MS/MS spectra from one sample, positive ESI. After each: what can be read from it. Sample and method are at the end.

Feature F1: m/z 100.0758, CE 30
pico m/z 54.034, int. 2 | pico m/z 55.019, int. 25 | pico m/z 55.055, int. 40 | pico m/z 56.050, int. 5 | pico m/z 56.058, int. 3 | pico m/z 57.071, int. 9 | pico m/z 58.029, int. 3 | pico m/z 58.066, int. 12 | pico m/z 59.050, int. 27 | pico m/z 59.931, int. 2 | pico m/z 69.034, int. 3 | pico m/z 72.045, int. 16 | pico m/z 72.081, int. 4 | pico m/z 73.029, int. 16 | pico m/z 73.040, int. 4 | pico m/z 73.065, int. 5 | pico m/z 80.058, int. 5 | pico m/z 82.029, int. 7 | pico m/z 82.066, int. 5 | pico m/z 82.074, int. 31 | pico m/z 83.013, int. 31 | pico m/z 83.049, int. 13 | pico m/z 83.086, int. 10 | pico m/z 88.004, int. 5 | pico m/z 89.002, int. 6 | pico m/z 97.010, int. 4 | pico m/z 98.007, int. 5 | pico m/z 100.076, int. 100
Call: Ion formula C5H10NO+; adduct and structure open. Estimated probability 0.90. tR 14.9 min.
Assigned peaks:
- 100.076: precursor
- 83.049: C5H7O+ loss of NH3
- 73.065: C4H9O+ loss of HCN
- 72.081: C4H10N+ loss of CO
- 72.045: C3H6NO+ loss of C2H4
- 69.034: C4H5O+ loss of CH5N
- 59.050: C3H7O+ loss of C2H3N
- 58.066: C3H8N+ loss of C2H2O
- 58.029: C2H4NO+ loss of C3H6
- 57.071: C4H9+ loss of HNCO
- 56.050: C3H6N+ loss of C2H4O
- 55.055: C4H7+ loss of CH3NO
- 55.019: C3H3O+ loss of C2H7N
- 54.034: C3H4N+ loss of C2H6O

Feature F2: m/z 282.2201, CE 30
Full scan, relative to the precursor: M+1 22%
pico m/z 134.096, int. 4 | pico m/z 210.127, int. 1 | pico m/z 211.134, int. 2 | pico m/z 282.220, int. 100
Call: Ion formula C20H28N+; adduct and structure open. Estimated probability 1.00. tR 13.4 min.
Assigned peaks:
- 282.220: precursor
- 211.134: C15H17N+•
- 210.127: C15H16N+ loss of C5H12
- 134.096: C9H12N+ loss of C11H16
Candidates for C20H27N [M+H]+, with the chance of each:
- N-phenyl-4-(2,4,4-trimethylpentan-2-yl)aniline, CC(C)(C)CC(C)(C)c1ccc(Nc2ccccc2)cc1 0.26
- none of these 0.74

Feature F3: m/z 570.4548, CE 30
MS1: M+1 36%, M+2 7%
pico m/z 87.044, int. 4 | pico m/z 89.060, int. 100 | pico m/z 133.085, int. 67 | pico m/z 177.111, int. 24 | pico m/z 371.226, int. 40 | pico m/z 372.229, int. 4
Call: Ion C29H64NO9+, likely [M+NH4]+ of C29H60O9; structure open. Estimated probability 0.96. tR 13.4 min.
Assigned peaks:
- 177.111: C8H17O4+
- 133.085: C6H13O3+
- 89.060: C4H9O2+
- 87.044: C4H7O2+
Candidates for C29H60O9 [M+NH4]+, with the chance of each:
- CCCCCCCCCCCC(C)OCCOCCOCCOCCOCCOCCOCCOCCO 0.26
- CCCCCCCCCCCCCOCCOCCOCCOCCOCCOCCOCCOCCO 0.14
- CCCCCCCCCCC(CC)OCCOCCOCCOCCOCCOCCOCCOCCO (in silico) 0.04
- CCCCCCC(CCCCCC)OCCOCCOCCOCCOCCOCCOCCOCCO (in silico) 0.03
- none of these 0.53

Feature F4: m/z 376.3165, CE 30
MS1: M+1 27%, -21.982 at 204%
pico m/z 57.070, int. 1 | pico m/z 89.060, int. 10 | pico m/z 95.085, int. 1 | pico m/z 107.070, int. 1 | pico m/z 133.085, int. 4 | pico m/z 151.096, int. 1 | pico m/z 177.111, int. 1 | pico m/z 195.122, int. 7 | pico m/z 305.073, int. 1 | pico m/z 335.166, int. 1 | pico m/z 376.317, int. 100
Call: Ion formula C22H43NNaO2+; adduct and structure open. This ion alone may not settle the call. Estimated probability 0.98. tR 13.4 min.
Assigned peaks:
- 376.317: precursor
- 95.085: C7H11+
- 57.070: C4H9+

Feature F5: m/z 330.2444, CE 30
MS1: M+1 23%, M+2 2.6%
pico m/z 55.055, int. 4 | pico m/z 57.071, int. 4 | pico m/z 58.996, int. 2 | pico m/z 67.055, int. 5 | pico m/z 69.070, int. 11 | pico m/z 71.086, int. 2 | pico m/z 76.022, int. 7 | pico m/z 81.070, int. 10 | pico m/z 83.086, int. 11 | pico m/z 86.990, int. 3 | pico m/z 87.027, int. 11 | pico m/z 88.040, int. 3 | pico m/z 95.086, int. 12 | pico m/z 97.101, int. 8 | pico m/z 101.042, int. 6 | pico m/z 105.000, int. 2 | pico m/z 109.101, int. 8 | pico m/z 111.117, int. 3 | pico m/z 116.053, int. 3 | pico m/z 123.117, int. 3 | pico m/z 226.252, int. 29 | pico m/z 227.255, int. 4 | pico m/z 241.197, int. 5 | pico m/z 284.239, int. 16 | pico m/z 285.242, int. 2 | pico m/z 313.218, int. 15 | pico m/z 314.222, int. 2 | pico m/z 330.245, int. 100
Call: Ion C18H36NO2S+, likely [M+H]+ of C18H35NO2S; structure open. Estimated probability 0.97. tR 13.4 min.
Assigned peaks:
- 330.245: precursor
- 241.197: C15H29S+ loss of C3H7NO2
- 226.252: C15H32N+ loss of C3H4O2S
- 123.117: C9H15+
- 116.053: C5H10NS+
- 111.117: C8H15+
- 109.101: C8H13+
- 105.000: C3H5O2S+
- 101.042: C5H9S+
- 97.101: C7H13+
- 95.086: C7H11+
- 88.040: C3H6NO2+
- 87.027: C4H7S+
- 86.990: C3H3OS+
- 83.086: C6H11+
- 81.070: C6H9+
- 76.022: C2H6NS+
- 71.086: C5H11+
- 69.070: C5H9+
- 67.055: C5H7+
- 58.996: C2H3S+
- 57.071: C4H9+
- 55.055: C4H7+
Candidates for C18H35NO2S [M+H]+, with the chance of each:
- CCCCCCCCCCCCCCC1NC(C(=O)O)CS1 (in silico) 0.21
- none of these 0.79

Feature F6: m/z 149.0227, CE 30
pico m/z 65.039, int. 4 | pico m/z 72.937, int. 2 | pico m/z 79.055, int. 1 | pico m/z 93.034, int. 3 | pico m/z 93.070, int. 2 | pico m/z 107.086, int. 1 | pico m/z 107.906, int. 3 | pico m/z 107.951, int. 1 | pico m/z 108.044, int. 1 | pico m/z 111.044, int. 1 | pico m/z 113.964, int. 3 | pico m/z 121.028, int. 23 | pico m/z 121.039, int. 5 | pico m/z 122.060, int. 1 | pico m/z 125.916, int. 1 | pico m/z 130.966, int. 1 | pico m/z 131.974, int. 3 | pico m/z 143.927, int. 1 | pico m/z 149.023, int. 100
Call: Ion formula C8H5O3+; adduct and structure open. Estimated probability 1.00. tR 14.4 min.
Assigned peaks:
- 149.023: precursor
- 121.028: C7H5O2+ loss of CO
- 93.034: C6H5O+ loss of C2O2
- 65.039: C5H5+ loss of C3O3

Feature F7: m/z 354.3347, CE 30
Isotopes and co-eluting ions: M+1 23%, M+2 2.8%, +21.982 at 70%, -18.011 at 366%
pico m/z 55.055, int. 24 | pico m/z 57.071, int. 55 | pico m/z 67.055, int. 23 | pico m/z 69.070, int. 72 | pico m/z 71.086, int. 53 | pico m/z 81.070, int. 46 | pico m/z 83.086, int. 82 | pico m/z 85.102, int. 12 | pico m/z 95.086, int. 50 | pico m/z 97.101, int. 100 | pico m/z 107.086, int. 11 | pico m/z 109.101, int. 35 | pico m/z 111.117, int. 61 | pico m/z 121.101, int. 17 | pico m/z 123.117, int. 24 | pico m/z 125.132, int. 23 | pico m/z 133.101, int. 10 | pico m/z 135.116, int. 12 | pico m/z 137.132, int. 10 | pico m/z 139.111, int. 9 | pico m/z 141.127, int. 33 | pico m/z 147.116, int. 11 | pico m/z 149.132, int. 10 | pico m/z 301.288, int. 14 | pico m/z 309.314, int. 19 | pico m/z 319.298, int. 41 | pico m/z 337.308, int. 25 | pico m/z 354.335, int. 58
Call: Ion formula C22H44NO2+; adduct and structure open. Estimated probability 1.00. tR 13.4 min.
Assigned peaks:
- 354.335: precursor
- 319.298: C22H39O+ loss of H2O + NH3
- 309.314: C21H41O+ loss of CH3NO
- 301.288: C22H37+ loss of 2 H2O + NH3
- 149.132: C11H17+
- 147.116: C11H15+
- 141.127: C9H17O+
- 139.111: C9H15O+
- 137.132: C10H17+
- 135.116: C10H15+
- 133.101: C10H13+
- 125.132: C9H17+
- 123.117: C9H15+
- 121.101: C9H13+
- 111.117: C8H15+
- 109.101: C8H13+
- 107.086: C8H11+
- 97.101: C7H13+
- 95.086: C7H11+
- 85.102: C6H13+
- 83.086: C6H11+
- 81.070: C6H9+
- 71.086: C5H11+
- 69.070: C5H9+
- 67.055: C5H7+
- 57.071: C4H9+
- 55.055: C4H7+

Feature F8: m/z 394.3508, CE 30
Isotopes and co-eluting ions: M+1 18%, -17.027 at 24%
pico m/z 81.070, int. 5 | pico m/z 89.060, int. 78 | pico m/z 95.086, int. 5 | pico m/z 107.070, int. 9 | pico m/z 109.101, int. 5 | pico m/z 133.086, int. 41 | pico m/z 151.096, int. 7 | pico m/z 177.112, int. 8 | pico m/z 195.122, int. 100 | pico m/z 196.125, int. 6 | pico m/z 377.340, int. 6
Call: Ion C21H48NO5+, likely [M+NH4]+ of C21H44O5; structure open. Class: Organooxygen compounds. Estimated probability 0.97. tR 13.4 min.
Assigned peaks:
- 195.122: C8H19O5+ loss of C13H29N
- 151.096: C6H15O4+
- 109.101: C8H13+
- 107.070: C4H11O3+
- 95.086: C7H11+
- 81.070: C6H9+
Candidates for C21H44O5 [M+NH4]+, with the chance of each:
- 2-[2-[2-(2-tridecoxyethoxy)ethoxy]ethoxy]ethanol, CCCCCCCCCCCCCOCCOCCOCCOCCO 0.13
- 2-[2-[2-(2-tridecan-7-yloxyethoxy)ethoxy]ethoxy]ethanol, CCCCCCC(CCCCCC)OCCOCCOCCOCCO 0.06
- CCCCCCCCCCCC(C)OCCOCCOCCOCCO (in silico) 0.04
- none of these 0.77

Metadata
Species: Homo sapiens
Sample metadata: method: positive mode, HSS T3 reversed phase; time: 72 h pyruvate deprivation; strain: RKO; treatment: nicotinamide 10 mM for 6 h, then pyruvate deprivation; material: colorectal cancer cells; genotype: wild-type
Data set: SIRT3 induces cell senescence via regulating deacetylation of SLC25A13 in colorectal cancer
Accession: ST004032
